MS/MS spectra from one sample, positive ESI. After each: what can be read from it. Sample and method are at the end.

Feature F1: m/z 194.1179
80.050	8
85.029	29 = C4H5O2+ (C7H11N lost)
86.097	8
91.055	33 = C7H7+ (C4H9NO2 lost)
96.996	17
97.029	10 = C5H5O2+ (C6H11N lost)
99.045	26 = C5H7O2+ (C6H9N lost)
106.065	12 = C7H8N+ (C4H8O2 lost)
108.082	8
120.081	15 = C8H10N+ (C3H6O2 lost)
121.089	56 = C8H11N+•
124.051	26
127.039	52
131.071	20
132.074	43
134.097	68 = C9H12N+ (C2H4O2 lost)
136.076	14 = C8H10NO+ (C3H6O lost)
136.112	15 = C9H14N+ (C2H2O2 lost)
138.091	11 = C8H12NO+ (C3H4O lost)
145.050	13
147.117	28
148.075	9 = C9H10NO+ (C2H6O lost)
148.112	35 = C10H14N+ (CH2O2 lost)
150.128	10 = C10H16N+ (CO2 lost)
152.107	10 = C9H14NO+ (C2H2O lost)
159.066	10
162.055	17
162.091	208 = C10H12NO+ (CH4O lost)
163.062	9
166.086	11 = C9H12NO2+ (C2H4 lost)
166.123	10 = C10H16NO+ (CO lost)
176.071	17
176.107	120 = C11H14NO+ (H2O lost)
176.143	44
181.072	17
194.118	1000 = C11H16NO2+ precursor
Assignment: Composition C11H16NO2+; not identified further. Observed at 39 s.

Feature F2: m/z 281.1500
81.034	9
88.040	25 = C3H6NO2+ (C11H15NO2 lost)
101.060	11 = C5H9O2+ (C9H12N2O2 lost)
111.044	9
123.080	10 = C8H11O+ (C6H10N2O3 lost)
147.092	74 = C9H11N2+ (C5H10O4 lost)
163.087	18 = C9H11N2O+ (C5H10O3 lost)
165.066	11 = C8H9N2O2+ (C6H12O2 lost)
165.103	34 = C9H13N2O+ (C5H8O3 lost)
177.103	10 = C10H13N2O+ (C4H8O3 lost)
181.098	11 = C9H13N2O2+ (C5H8O2 lost)
189.103	24 = C11H13N2O+ (C3H8O3 lost)
190.087	10
192.102	10
203.119	21 = C12H15N2O+ (C2H6O3 lost)
204.088	10
207.114	10
217.134	11 = C13H17N2O+ (CH2O2 + H2O lost)
218.082	10
218.118	9
219.114	12 = C12H15N2O2+ (C2H6O2 lost)
219.150	11 = C13H19N2O+ (CH2O3 lost)
221.096	15
221.131	19
231.114	25 = C13H15N2O2+ (CH6O2 lost)
235.109	16 = C12H15N2O3+ (C2H6O lost)
235.145	24 = C13H19N2O2+ (CH2O2 lost)
245.129	107 = C14H17N2O2+ (2 H2O lost)
249.092	21
249.123	58
263.104	57
263.139	250 = C14H19N2O3+ (H2O lost)
263.181	10
264.087	13
264.122	34
281.151	1000 = C14H21N2O4+ precursor
Assignment: Composition C14H21N2O4+; not identified further. Observed at 41 s.

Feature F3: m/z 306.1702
95.049	10 = C6H7O+
96.081	22 = C6H10N+
97.029	6 = C5H5O2+
112.076	6 = C6H10NO+ (C11H14O3 lost)
113.060	7 = C6H9O2+ (C11H15NO2 lost)
126.055	6 = C6H8NO2+ (C11H16O2 lost)
137.060	6 = C8H9O2+ (C9H15NO2 lost)
138.055	6 = C7H8NO2+ (C10H16O2 lost)
162.092	6 = C10H12NO+ (C7H12O3 lost)
176.143	6
190.123	6 = C12H16NO+ (C5H8O3 lost)
206.118	9 = C12H16NO2+ (C5H8O2 lost)
207.065	8 = C11H11O4+ (C6H13N lost)
214.087	6
218.118	6 = C13H16NO2+ (C4H8O2 lost)
225.076	11
228.139	9 = C15H18NO+ (C2H6O3 lost)
244.171	6 = C16H22NO+ (CH2O3 lost)
246.112	6
246.150	12 = C15H20NO2+ (C2H4O2 lost)
256.134	8 = C16H18NO2+ (CH6O2 lost)
260.129	9 = C15H18NO3+ (C2H6O lost)
260.164	12
262.144	9 = C15H20NO3+ (C2H4O lost)
262.181	9 = C16H24NO2+ (CO2 lost)
262.218	6
271.080	11
271.113	6
274.108	11
274.146	29 = C16H20NO3+ (CH4O lost)
288.125	20
288.160	36 = C17H22NO3+ (H2O lost)
288.196	13
289.120	9
289.157	8
306.170	1000 = C17H24NO4+ precursor
Assignment: Composition C17H24NO4+; not identified further. Observed at 42 s.

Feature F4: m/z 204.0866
81.034	26
84.045	244 = C4H6NO+ (C4H8O4 lost)
85.029	78 = C4H5O2+ (C4H9NO3 lost)
96.045	150 = C5H6NO+ (C3H8O4 lost)
97.029	65 = C5H5O2+ (C3H9NO3 lost)
98.061	128 = C5H8NO+ (C3H6O4 lost)
99.045	31
109.029	49 = C6H5O2+ (C2H9NO3 lost)
126.055	496 = C6H8NO2+ (C2H6O3 lost)
127.039	41 = C6H7O3+ (C2H7NO2 lost)
138.055	1000 = C7H8NO2+ (CH6O3 lost)
144.066	383 = C6H10NO3+ (C2H4O2 lost)
145.050	179 = C6H9O4+ (C2H5NO lost)
168.066	109 = C8H10NO3+ (2 H2O lost)
186.076	85 = C8H12NO4+ (H2O lost)
Assignment: Composition C8H14NO5+; not identified further. Class: Organooxygen compounds. Possibly formed in the source. Observed at 50 s.

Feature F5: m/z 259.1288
149.071	5
151.087	13 = C8H11N2O+ (C3H8O4 lost)
153.066	7
163.087	10 = C9H11N2O+ (C2H8O4 lost)
170.081	13 = C8H12NO3+ (C3H7NO2 lost)
184.084	117 = C8H12N2O3+•
185.092	28 = C8H13N2O3+ (C3H6O2 lost)
199.108	8
208.085	8
211.108	10 = C10H15N2O3+ (CH4O2 lost)
212.079	28 = C9H12N2O4+•
213.087	67 = C9H13N2O4+ (C2H6O lost)
214.095	7
223.108	43 = C11H15N2O3+ (2 H2O lost)
226.094	5
241.118	13
244.105	216 = C10H16N2O5+•
259.129	1000 = C11H19N2O5+ precursor
Assignment: Ion C11H19N2O5+, likely [M+H]+ of C11H18N2O5; structure open. Observed at 51 s.
Structure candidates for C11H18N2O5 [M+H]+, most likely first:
- aplysiapalythine C, CN=C1CC(O)(CO)CC(NCC(=O)O)=C1OC: 0.29
- COC1=C(NC=C(O)CO)CC(O)(CO)CC1=N (in silico): 0.06
- not listed: 0.65

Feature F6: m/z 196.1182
75.045	767 = C3H7O2+ (C4H11NO3 lost)
83.050	80 = C5H7O+ (C2H11NO4 lost)
85.029	371 = C4H5O2+ (C3H13NO3 lost)
87.045	1000 = C4H7O2+ (C3H11NO3 lost)
97.029	130 = C5H5O2+ (C2H13NO3 lost)
99.045	160 = C5H7O2+ (C2H11NO3 lost)
101.060	285 = C5H9O2+ (C2H9NO3 lost)
111.044	58 = C6H7O2+ (CH11NO3 lost)
115.039	143 = C5H7O3+ (C2H11NO2 lost)
129.055	359 = C6H9O3+ (CH9NO2 lost)
136.076	21
146.081	43
147.065	350 = C6H11O4+ (CH7NO lost)
164.056	36
164.070	27
164.092	34
168.065	24
178.049	23
178.086	40
Assignment: Ion C7H18NO5+, likely [M+NH4]+ of C7H14O5; structure open. Class: Organooxygen compounds. Observed at 54 s.
Structure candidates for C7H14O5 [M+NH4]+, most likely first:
- 2-(dimethoxymethyl)oxolane-3,4-diol, COC(OC)C1OCC(O)C1O: 0.04
- 5-(hydroxymethyl)-2,4-dimethoxyoxolan-3-ol, COC1OC(CO)C(OC)C1O: 0.03
- 2-(hydroxymethyl)-4,5-dimethoxyoxolan-3-ol, COC1OC(CO)C(O)C1OC: 0.03
- not listed: 0.90

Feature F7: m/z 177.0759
75.045	243 = C3H7O2+ (C4H6O3 lost)
81.034	176 = C5H5O+ (C2H8O4 lost)
83.013	24
83.050	44 = C5H7O+ (C2H6O4 lost)
84.045	81
85.029	1000 = C4H5O2+ (C3H8O3 lost)
85.065	32
87.045	415 = C4H7O2+ (C3H6O3 lost)
95.050	116 = C6H7O+ (CH6O4 lost)
97.029	407 = C5H5O2+ (C2H8O3 lost)
99.045	546 = C5H7O2+ (C2H6O3 lost)
101.024	123 = C4H5O3+ (C3H8O2 lost)
101.060	36
102.056	44
103.059	63
105.055	96 = C4H9O3+ (C3H4O2 lost)
109.029	147 = C6H5O2+ (CH8O3 lost)
111.045	63 = C6H7O2+ (CH6O3 lost)
113.060	106 = C6H9O2+ (CH2O2 + H2O lost)
115.039	56 = C5H7O3+ (C2H6O2 lost)
116.071	40
117.075	64
127.039	493 = C6H7O3+ (CH6O2 lost)
128.951	20
129.055	48 = C6H9O3+ (CH4O2 lost)
141.055	30
145.050	32
145.069	52
145.106	31
149.023	138
159.066	21
Assignment: Composition C7H13O5+; not identified further. Possibly formed in the source. Observed at 56 s.

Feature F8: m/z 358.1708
75.045	480 = C3H7O2+
81.034	73 = C5H5O+
83.050	129 = C5H7O+
85.029	1000 = C4H5O2+
87.045	418 = C4H7O2+
91.040	83 = C3H7O3+
97.029	642 = C5H5O2+
99.045	250 = C5H7O2+
101.060	151 = C5H9O2+
105.055	74 = C4H9O3+
109.029	119 = C6H5O2+
111.045	218 = C6H7O2+
115.039	276 = C5H7O3+
127.039	744 = C6H7O3+
129.055	265 = C6H9O3+
133.050	217 = C5H9O4+
139.039	53 = C7H7O3+
141.055	143 = C7H9O3+
145.050	510 = C6H9O4+
147.065	123 = C6H11O4+
159.065	167 = C7H11O4+ (C6H17NO6 lost)
163.060	284 = C6H11O5+ (C7H17NO5 lost)
177.076	183 = C7H13O5+ (C6H15NO5 lost)
231.103	46
255.087	92 = C12H15O6+ (CH13NO4 lost)
273.097	50
277.072	48
305.102	74
309.118	48
322.093	55
323.076	111
323.112	105
340.100	58
341.092	93
341.133	64
358.167	226
Assignment: Ion C13H28NO10+, likely [M+NH4]+ of C13H24O10; structure open. Class: Organooxygen compounds. Observed at 57 s.

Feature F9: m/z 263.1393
83.050	16 = C5H7O+ (C9H12N2O2 lost)
84.045	15 = C4H6NO+ (C10H13NO2 lost)
84.960	15
111.045	19 = C6H7O2+ (C8H12N2O lost)
115.087	18 = C5H11N2O+ (C9H8O2 lost)
116.071	14 = C5H10NO2+ (C9H9NO lost)
125.060	14 = C7H9O2+ (C7H10N2O lost)
125.071	17 = C6H9N2O+ (C8H10O2 lost)
126.055	33 = C6H8NO2+ (C8H11NO lost)
127.039	16 = C6H7O3+ (C8H12N2 lost)
131.002	18
136.040	14 = C7H6NO2+ (C7H13NO lost)
139.039	19 = C7H7O3+ (C7H12N2 lost)
153.065	14
158.097	28 = C11H12N+ (C3H7NO3 lost)
160.098	18 = C7H14NO3+ (C7H5N lost)
161.071	17 = C9H9N2O+ (C5H10O2 lost)
167.082	20 = C8H11N2O2+ (C6H8O lost)
195.077	43 = C9H11N2O3+ (C5H8 lost)
203.023	20
203.120	14
204.102	21 = C12H14NO2+ (C2H5NO lost)
213.104	39
216.103	18 = C13H14NO2+ (CH5NO lost)
217.134	30 = C13H17N2O+ (CH2O2 lost)
218.118	33 = C13H16NO2+ (CH3NO lost)
219.113	17
219.150	18 = C13H19N2O+ (CO2 lost)
221.034	17
231.114	46 = C13H15N2O2+ (CH4O lost)
235.049	28
245.093	45
245.129	196 = C14H17N2O2+ (H2O lost)
246.112	46
253.061	16
263.140	1000 = C14H19N2O3+ precursor
Assignment: Ion C14H19N2O3+, likely [M+H]+ of C14H18N2O3; structure open. Observed at 58 s.
Structure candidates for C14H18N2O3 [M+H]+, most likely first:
- Prolylyphenylalanine, O=C(O)C(Cc1ccccc1)NC(=O)C1CCCN1: 0.50
- 5-amino-5-oxo-2-(3-phenylprop-2-enylamino)pentanoic acid, NC(=O)CCC(NCC=Cc1ccccc1)C(=O)O: 0.05
- not listed: 0.45

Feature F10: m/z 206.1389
75.045	503 = C3H7O2+ (C6H13NO2 lost)
76.048	128
83.050	29 = C5H7O+ (C4H13NO3 lost)
84.045	39 = C4H6NO+ (C5H14O3 lost)
86.061	58 = C4H8NO+ (C5H12O3 lost)
87.045	55 = C4H7O2+ (C5H13NO2 lost)
88.076	38 = C4H10NO+ (C5H10O3 lost)
89.024	36 = C3H5O3+ (C6H15NO lost)
96.045	34 = C5H6NO+ (C4H14O3 lost)
97.029	86 = C5H5O2+ (C4H15NO2 lost)
98.061	83 = C5H8NO+ (C4H12O3 lost)
99.045	128 = C5H7O2+ (C4H13NO2 lost)
100.076	33 = C5H10NO+ (C4H10O3 lost)
101.060	34 = C5H9O2+ (C4H11NO2 lost)
110.060	25 = C6H8NO+ (C3H12O3 lost)
111.044	31 = C6H7O2+ (C3H13NO2 lost)
112.076	38 = C6H10NO+ (C3H10O3 lost)
114.055	215
116.071	27 = C5H10NO2+ (C4H10O2 lost)
118.087	263 = C5H12NO2+ (C4H8O2 lost)
126.055	44 = C6H8NO2+ (C3H12O2 lost)
128.071	32 = C6H10NO2+ (C3H10O2 lost)
132.066	23 = C5H10NO3+ (C4H10O lost)
142.086	30 = C7H12NO2+ (C2H8O2 lost)
146.081	25 = C6H12NO3+ (C3H8O lost)
146.096	23
147.065	97 = C6H11O4+ (C3H9N lost)
156.066	234
156.102	27 = C8H14NO2+ (CH6O2 lost)
160.112	30
162.092	19
174.056	19
174.076	69
174.112	80 = C8H16NO3+ (CH4O lost)
188.107	93
206.139	1000 = C9H20NO4+ precursor
Assignment: Composition C9H20NO4+; not identified further. Observed at 59 s.

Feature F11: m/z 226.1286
75.045	36
81.034	29
85.029	206 = C4H5O2+ (C4H15NO4 lost)
87.045	27
97.029	68 = C5H5O2+ (C3H15NO4 lost)
99.045	125 = C5H7O2+ (C3H13NO4 lost)
109.029	27
113.060	20
127.039	1000 = C6H7O3+ (C2H13NO3 lost)
129.055	21
141.055	23
145.050	412 = C6H9O4+ (C2H11NO2 lost)
159.065	174 = C7H11O4+ (CH9NO2 lost)
177.076	70 = C7H13O5+ (CH7NO lost)
194.102	21
Assignment: Ion C8H20NO6+, likely [M+NH4]+ of C8H16O6; structure open. Class: Organooxygen compounds. Observed at 60 s.

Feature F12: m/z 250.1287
81.034	46 = C5H5O+ (C5H15NO5 lost)
83.050	35
84.045	243 = C4H6NO+ (C6H14O5 lost)
85.029	60 = C4H5O2+ (C6H15NO4 lost)
86.061	57 = C4H8NO+ (C6H12O5 lost)
90.056	59 = C3H8NO2+ (C7H12O4 lost)
95.050	57 = C6H7O+ (C4H13NO5 lost)
96.045	111 = C5H6NO+ (C5H14O5 lost)
97.029	60 = C5H5O2+ (C5H15NO4 lost)
98.061	162 = C5H8NO+ (C5H12O5 lost)
99.044	39
109.029	60 = C6H5O2+ (C4H15NO4 lost)
110.061	39
111.044	118 = C6H7O2+ (C4H13NO4 lost)
114.056	63 = C5H8NO2+ (C5H12O4 lost)
124.076	180 = C7H10NO+ (C3H10O5 lost)
126.055	485 = C6H8NO2+ (C4H12O4 lost)
127.039	40
128.071	67 = C6H10NO2+ (C4H10O4 lost)
129.055	38
138.055	1000 = C7H8NO2+ (C3H12O4 lost)
140.071	162 = C7H10NO2+ (C3H10O4 lost)
141.054	66 = C7H9O3+ (C3H11NO3 lost)
144.066	216 = C6H10NO3+ (C4H10O3 lost)
156.065	54 = C7H10NO3+ (C3H10O3 lost)
158.081	103 = C7H12NO3+ (C3H8O3 lost)
168.066	247 = C8H10NO3+ (C2H10O3 lost)
182.082	177 = C9H12NO3+ (CH8O3 lost)
186.076	184 = C8H12NO4+ (C2H8O2 lost)
200.092	194 = C9H14NO4+ (CH6O2 lost)
204.102	106
206.119	54
218.102	342
232.097	168
232.117	70
232.136	72
Assignment: Ion C10H20NO6+, likely [M+H]+ of C10H19NO6; structure open. Class: Organooxygen compounds. Observed at 61 s.

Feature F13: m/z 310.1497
87.045	48 = C4H7O2+
98.061	78 = C5H8NO+
103.040	227 = C4H7O3+
116.071	69 = C5H10NO2+ (C7H14O6 lost)
130.087	178 = C6H12NO2+ (C6H12O6 lost)
144.066	185 = C6H10NO3+ (C6H14O5 lost)
148.097	393 = C6H14NO3+ (C6H10O5 lost)
158.081	1000 = C7H12NO3+ (C5H12O5 lost)
218.102	527 = C9H16NO5+ (C3H8O3 lost)
292.081	20
292.121	29
293.113	44
Assignment: Ion C12H24NO8+, likely [M+H]+ of C12H23NO8; structure open. Observed at 61 s.
Structure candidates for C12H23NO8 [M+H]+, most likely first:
- COC1OC(CC2(CO)NCC(O)C2O)C(O)C(O)C1O: 0.07
- COC1OC(CN2CC(O)C(O)C2CO)C(O)C(O)C1O: 0.05
- not listed: 0.88

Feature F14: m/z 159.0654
75.045	70 = C3H7O2+ (C4H4O2 lost)
81.034	372 = C5H5O+ (C2H6O3 lost)
83.050	78 = C5H7O+ (C2H4O3 lost)
85.029	395 = C4H5O2+ (C3H6O2 lost)
85.065	99 = C5H9O+ (C2H2O3 lost)
87.045	74 = C4H7O2+ (C3H4O2 lost)
88.969	76
90.948	106
95.050	43 = C6H7O+ (CH2O2 + H2O lost)
97.029	612 = C5H5O2+ (C2H6O2 lost)
98.061	50
99.008	38
99.045	1000 = C5H7O2+ (C2H4O2 lost)
100.048	36
100.076	99
101.024	377 = C4H5O3+ (C3H6O lost)
101.072	33
107.951	152
109.029	168 = C6H5O2+ (CH6O2 lost)
111.045	75 = C6H7O2+ (CH4O2 lost)
113.024	42 = C5H5O3+ (C2H6O lost)
113.060	196 = C6H9O2+ (CH2O2 lost)
114.092	37
116.071	44
117.055	55 = C5H9O3+ (C2H2O lost)
117.075	39
119.034	777 = C4H7O4+ (C3H4 lost)
125.962	67
127.039	526 = C6H7O3+ (CH4O lost)
128.951	544
131.086	62
135.945	262
141.055	82 = C7H9O3+ (H2O lost)
146.962	202
153.956	125
159.066	482 = C7H11O4+ precursor
Assignment: Composition C7H11O4+; not identified further. Possibly formed in the source. Observed at 63 s.

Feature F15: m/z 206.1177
75.045	48 = C3H7O2+ (C9H9N lost)
76.048	18
83.050	12 = C5H7O+ (C7H9NO lost)
84.045	15 = C4H6NO+ (C8H10O lost)
86.061	25 = C4H8NO+ (C8H8O lost)
96.045	10
97.029	34 = C5H5O2+ (C7H11N lost)
97.065	6
98.061	12 = C5H8NO+ (C7H8O lost)
99.045	17 = C5H7O2+ (C7H9N lost)
100.076	8
110.060	13 = C6H8NO+ (C6H8O lost)
111.044	14 = C6H7O2+ (C6H9N lost)
112.076	8
114.055	90 = C5H8NO2+ (C7H8 lost)
118.087	273 = C5H12NO2+ (C7H4 lost)
126.056	16 = C6H8NO2+ (C6H8 lost)
128.071	15 = C6H10NO2+ (C6H6 lost)
129.055	8
132.081	14 = C9H10N+ (C3H6O2 lost)
133.089	12
146.081	18
146.096	15
147.065	9
156.066	113
156.102	7
160.112	29 = C11H14N+ (CH2O2 lost)
162.091	7
174.055	12
174.077	18
174.091	6
174.113	16
178.085	6
188.091	8
188.107	50
206.118	1000 = C12H16NO2+ precursor
Assignment: Composition C12H16NO2+; not identified further. Observed at 63 s.

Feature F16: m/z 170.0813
79.055	24
82.066	275 = C5H8N+ (C3H4O3 lost)
83.050	663 = C5H7O+ (C3H5NO2 lost)
83.086	47 = C6H11+ (C2HNO3 lost)
84.045	462 = C4H6NO+ (C4H6O2 lost)
84.081	28
86.061	147 = C4H8NO+ (C4H4O2 lost)
93.034	31
96.045	54 = C5H6NO+ (C3H6O2 lost)
96.082	86 = C6H10N+ (C2H2O3 lost)
98.061	119 = C5H8NO+ (C3H4O2 lost)
100.076	103 = C5H10NO+ (C3H2O2 lost)
109.066	21
110.061	448 = C6H8NO+ (C2H4O2 lost)
110.097	66
111.045	848 = C6H7O2+ (C2H5NO lost)
112.113	33
124.076	169 = C7H10NO+ (CH2O2 lost)
124.112	107
125.060	55 = C7H9O2+ (CH3NO lost)
126.055	139 = C6H8NO2+ (C2H4O lost)
127.087	30
128.071	1000 = C6H10NO2+ (C2H2O lost)
138.055	90 = C7H8NO2+ (CH4O lost)
138.092	305
142.087	22
152.035	77
152.071	348 = C8H10NO2+ (H2O lost)
152.107	80
152.144	58
153.055	101 = C8H9O3+ (NH3 lost)
170.081	300 = C8H12NO3+ precursor
Assignment: Composition C8H12NO3+; not identified further. Possibly formed in the source. Observed at 64 s.

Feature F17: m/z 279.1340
83.050	23 = C5H7O+ (C9H12N2O3 lost)
85.029	47 = C4H5O2+ (C10H14N2O2 lost)
87.045	29 = C4H7O2+ (C10H12N2O2 lost)
95.050	26 = C6H7O+ (C8H12N2O3 lost)
97.029	38 = C5H5O2+ (C9H14N2O2 lost)
99.045	50 = C5H7O2+ (C9H12N2O2 lost)
105.071	22 = C8H9+ (C6H10N2O4 lost)
111.044	34 = C6H7O2+ (C8H12N2O2 lost)
115.040	24 = C5H7O3+ (C9H12N2O lost)
127.039	37 = C6H7O3+ (C8H12N2O lost)
139.040	21 = C7H7O3+ (C7H12N2O lost)
147.092	126 = C9H11N2+ (C5H8O4 lost)
149.024	103 = C8H5O3+ (C6H14N2O lost)
157.086	39 = C8H13O3+ (C6H6N2O lost)
158.082	26 = C7H12NO3+ (C7H7NO lost)
159.084	26
161.096	21 = C11H13O+ (C3H6N2O3 lost)
163.087	53 = C9H11N2O+ (C5H8O3 lost)
170.082	20 = C8H12NO3+ (C6H7NO lost)
174.091	22 = C11H12NO+ (C3H7NO3 lost)
202.108	27 = C9H16NO4+ (C5H3N lost)
216.104	21 = C13H14NO2+ (CH5NO2 lost)
219.058	34
219.115	21
220.134	21 = C13H18NO2+ (CHNO2 lost)
229.099	21 = C13H13N2O2+ (CH6O2 lost)
233.093	33 = C12H13N2O3+ (C2H6O lost)
233.130	30 = C13H17N2O2+ (CH2O2 lost)
235.145	37 = C13H19N2O2+ (CO2 lost)
243.113	26
247.109	35 = C13H15N2O3+ (CH4O lost)
261.088	50
261.124	208 = C14H17N2O3+ (H2O lost)
261.163	54
262.108	31 = C14H16NO4+ (NH3 lost)
279.136	1000 = C14H19N2O4+ precursor
Assignment: Ion C14H19N2O4+, likely [M+H]+ of C14H18N2O4; structure open. Observed at 65 s.

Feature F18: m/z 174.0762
82.029	43 = C4H4NO+ (C3H8O3 lost)
83.013	24
83.050	31
84.045	36
85.029	22
86.061	122 = C4H8NO+ (C3H4O3 lost)
88.076	77 = C4H10NO+ (C3H2O3 lost)
96.045	157 = C5H6NO+ (C2H6O3 lost)
97.029	50 = C5H5O2+ (C2H7NO2 lost)
98.061	84 = C5H8NO+ (C2H4O3 lost)
100.040	360 = C4H6NO2+ (C3H6O2 lost)
102.055	35
110.060	30
111.044	33
113.060	33
114.055	315 = C5H8NO2+ (C2H4O2 lost)
115.039	53 = C5H7O3+ (C2H5NO lost)
118.050	36
124.039	25
125.024	30
128.071	605 = C6H10NO2+ (CH2O2 lost)
132.066	1000 = C5H10NO3+ (C2H2O lost)
142.050	328 = C6H8NO3+ (CH4O lost)
156.066	166 = C7H10NO3+ (H2O lost)
156.102	22
174.076	187 = C7H12NO4+ precursor
Assignment: Composition C7H12NO4+; not identified further. Observed at 70 s.

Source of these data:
Source given for the study: environmental samples
Acquired on: Q Exactive
Extract: solid-phase extraction, PPL cartridge
Setting: California Current Ecosystem, open ocean
Material: seawater dissolved organic matter
Data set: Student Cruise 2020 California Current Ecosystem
Keywords: DOM, Ocean, CCE
